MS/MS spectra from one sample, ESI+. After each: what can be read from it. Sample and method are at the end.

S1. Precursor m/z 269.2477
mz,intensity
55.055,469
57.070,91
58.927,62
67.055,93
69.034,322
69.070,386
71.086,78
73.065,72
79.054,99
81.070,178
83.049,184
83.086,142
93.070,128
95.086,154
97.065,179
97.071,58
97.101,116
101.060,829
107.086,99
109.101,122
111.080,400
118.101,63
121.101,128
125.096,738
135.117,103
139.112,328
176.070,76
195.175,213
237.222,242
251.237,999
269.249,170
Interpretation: The ion is C17H33O2+. It comes off at 431 s.
Peak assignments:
m/z 55.055 C4H7+
m/z 57.070 C4H9+
m/z 67.055 C5H7+
m/z 69.034 C4H5O+
m/z 69.070 C5H9+
m/z 71.086 C5H11+
m/z 73.065 C4H9O+
m/z 79.054 C6H7+
m/z 81.070 C6H9+
m/z 83.049 C5H7O+
m/z 83.086 C6H11+
m/z 93.070 C7H9+
m/z 95.086 C7H11+
m/z 97.065 C6H9O+
m/z 97.101 C7H13+
m/z 101.060 C5H9O2+
m/z 107.086 C8H11+
m/z 109.101 C8H13+
m/z 111.080 C7H11O+
m/z 125.096 C8H13O+
m/z 139.112 C9H15O+
m/z 195.175 C13H23O+ loss of C4H10O
m/z 237.222 C16H29O+ loss of CH4O
m/z 251.237 C17H31O+ loss of H2O
m/z 269.249 precursor

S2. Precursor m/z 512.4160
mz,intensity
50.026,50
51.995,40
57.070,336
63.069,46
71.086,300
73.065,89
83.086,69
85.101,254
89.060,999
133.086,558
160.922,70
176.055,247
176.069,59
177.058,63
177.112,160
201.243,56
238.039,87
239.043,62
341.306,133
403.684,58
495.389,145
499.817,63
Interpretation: The ion is C26H58NO8+. It comes off at 428 s.
Peak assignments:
m/z 57.070 C4H9+
m/z 71.086 C5H11+
m/z 73.065 C4H9O+
m/z 83.086 C6H11+
m/z 85.101 C6H13+
m/z 89.060 C4H9O2+
m/z 176.055 C6H10NO5+
m/z 177.112 C8H17O4+
m/z 495.389 C26H55O8+ loss of NH3

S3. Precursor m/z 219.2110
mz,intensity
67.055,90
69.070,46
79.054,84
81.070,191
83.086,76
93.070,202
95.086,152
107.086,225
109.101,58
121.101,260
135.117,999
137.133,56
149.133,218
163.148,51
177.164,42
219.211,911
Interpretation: The ion is C16H27+. It comes off at 430 s.
Peak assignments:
m/z 67.055 C5H7+
m/z 69.070 C5H9+
m/z 79.054 C6H7+
m/z 81.070 C6H9+
m/z 83.086 C6H11+
m/z 93.070 C7H9+
m/z 95.086 C7H11+
m/z 107.086 C8H11+
m/z 109.101 C8H13+
m/z 137.133 C10H17+ loss of C6H10
m/z 149.133 C11H17+ loss of C5H10
m/z 163.148 C12H19+ loss of C4H8
m/z 177.164 C13H21+ loss of C3H6
m/z 219.211 precursor

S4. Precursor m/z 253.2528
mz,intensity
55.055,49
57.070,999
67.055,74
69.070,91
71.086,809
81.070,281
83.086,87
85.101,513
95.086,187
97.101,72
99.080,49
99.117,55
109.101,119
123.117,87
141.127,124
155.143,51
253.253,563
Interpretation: The ion is C17H33O+. It comes off at 431 s.
Peak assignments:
m/z 55.055 C4H7+
m/z 57.070 C4H9+
m/z 67.055 C5H7+
m/z 69.070 C5H9+
m/z 71.086 C5H11+
m/z 81.070 C6H9+
m/z 83.086 C6H11+
m/z 85.101 C6H13+
m/z 95.086 C7H11+
m/z 97.101 C7H13+
m/z 99.080 C6H11O+
m/z 99.117 C7H15+
m/z 109.101 C8H13+
m/z 123.117 C9H15+
m/z 141.127 C9H17O+
m/z 155.143 C10H19O+ loss of C7H14
m/z 253.253 precursor

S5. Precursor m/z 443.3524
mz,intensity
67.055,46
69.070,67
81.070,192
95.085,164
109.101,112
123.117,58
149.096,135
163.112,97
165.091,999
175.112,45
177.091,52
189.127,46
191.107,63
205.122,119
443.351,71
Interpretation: The ion is C29H47O3+. Likely class: Prenol lipids. It comes off at 429 s.
Peak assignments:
m/z 67.055 C5H7+
m/z 69.070 C5H9+
m/z 81.070 C6H9+
m/z 95.085 C7H11+
m/z 109.101 C8H13+
m/z 123.117 C9H15+
m/z 149.096 C10H13O+
m/z 163.112 C11H15O+
m/z 165.091 C10H13O2+
m/z 175.112 C12H15O+
m/z 177.091 C11H13O2+
m/z 189.127 C13H17O+
m/z 191.107 C12H15O2+
m/z 205.122 C13H17O2+
m/z 443.351 precursor

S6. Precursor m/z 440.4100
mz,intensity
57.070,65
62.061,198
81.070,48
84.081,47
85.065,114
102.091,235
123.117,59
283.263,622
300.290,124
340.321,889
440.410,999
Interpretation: Ion C27H54NO3+, likely [M+H]+ of C27H53NO3; structure open. It comes off at 434 s.
Peak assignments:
m/z 57.070 C4H9+
m/z 62.061 C2H8NO+
m/z 81.070 C6H9+
m/z 84.081 C5H10N+
m/z 85.065 C5H9O+
m/z 102.091 C5H12NO+
m/z 123.117 C9H15+
m/z 283.263 C18H35O2+
m/z 300.290 C18H38NO2+
m/z 340.321 C21H42NO2+
m/z 440.410 precursor
Candidates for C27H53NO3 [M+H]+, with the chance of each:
CCCCCCCCCCCCCCCC(=O)OCCN1C(C)(C)CC(O)CC1(C)C (in silico): 0.20
other: 0.80

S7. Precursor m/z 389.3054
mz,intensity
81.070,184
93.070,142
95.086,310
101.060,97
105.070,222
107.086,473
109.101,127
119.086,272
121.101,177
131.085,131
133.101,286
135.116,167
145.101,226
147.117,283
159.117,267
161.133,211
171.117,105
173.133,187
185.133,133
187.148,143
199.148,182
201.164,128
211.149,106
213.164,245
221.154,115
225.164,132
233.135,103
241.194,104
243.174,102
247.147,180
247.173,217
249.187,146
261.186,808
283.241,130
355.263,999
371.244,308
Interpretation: Tentative composition C25H41O3+. It comes off at 428 s.
Peak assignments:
m/z 81.070 C6H9+
m/z 93.070 C7H9+
m/z 95.086 C7H11+
m/z 101.060 C5H9O2+
m/z 105.070 C8H9+
m/z 107.086 C8H11+
m/z 109.101 C8H13+
m/z 119.086 C9H11+
m/z 131.085 C10H11+
m/z 159.117 C12H15+
m/z 161.133 C12H17+
m/z 171.117 C13H15+
m/z 173.133 C13H17+
m/z 185.133 C14H17+
m/z 187.148 C14H19+
m/z 199.148 C15H19+
m/z 201.164 C15H21+
m/z 211.149 C16H19+
m/z 213.164 C16H21+
m/z 221.154 C14H21O2+
m/z 243.174 C17H23O+
m/z 261.186 C17H25O2+
m/z 283.241 C21H31+
m/z 355.263 C24H35O2+ loss of CH6O

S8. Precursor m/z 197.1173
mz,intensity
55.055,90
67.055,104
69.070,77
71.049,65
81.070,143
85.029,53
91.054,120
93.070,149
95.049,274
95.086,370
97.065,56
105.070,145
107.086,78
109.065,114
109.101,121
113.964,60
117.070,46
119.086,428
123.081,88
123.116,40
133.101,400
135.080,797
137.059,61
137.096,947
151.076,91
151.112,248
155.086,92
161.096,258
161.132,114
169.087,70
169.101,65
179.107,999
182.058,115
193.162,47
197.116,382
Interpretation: The ion is C11H17O3+. It comes off at 432 s.
Peak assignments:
m/z 55.055 C4H7+
m/z 67.055 C5H7+
m/z 69.070 C5H9+
m/z 71.049 C4H7O+
m/z 81.070 C6H9+
m/z 85.029 C4H5O2+
m/z 91.054 C7H7+
m/z 93.070 C7H9+
m/z 95.049 C6H7O+
m/z 95.086 C7H11+
m/z 97.065 C6H9O+
m/z 105.070 C8H9+ loss of C3H8O3
m/z 107.086 C8H11+ loss of C3H6O3
m/z 109.065 C7H9O+ loss of C4H8O2
m/z 109.101 C8H13+ loss of C3H4O3
m/z 117.070 C9H9+ loss of C2H8O3
m/z 119.086 C9H11+ loss of C2H6O3
m/z 123.081 C8H11O+ loss of C3H6O2
m/z 123.116 C9H15+ loss of C2H2O3
m/z 135.080 C9H11O+ loss of C2H6O2
m/z 137.059 C8H9O2+ loss of C3H8O
m/z 137.096 C9H13O+ loss of C2H4O2
m/z 151.076 C9H11O2+ loss of C2H6O
m/z 151.112 C10H15O+ loss of CH2O2
m/z 161.096 C11H13O+ loss of 2 H2O
m/z 179.107 C11H15O2+ loss of H2O
m/z 197.116 precursor

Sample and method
Source given for the study: environmental samples
MS platform: Q Exactive
Method: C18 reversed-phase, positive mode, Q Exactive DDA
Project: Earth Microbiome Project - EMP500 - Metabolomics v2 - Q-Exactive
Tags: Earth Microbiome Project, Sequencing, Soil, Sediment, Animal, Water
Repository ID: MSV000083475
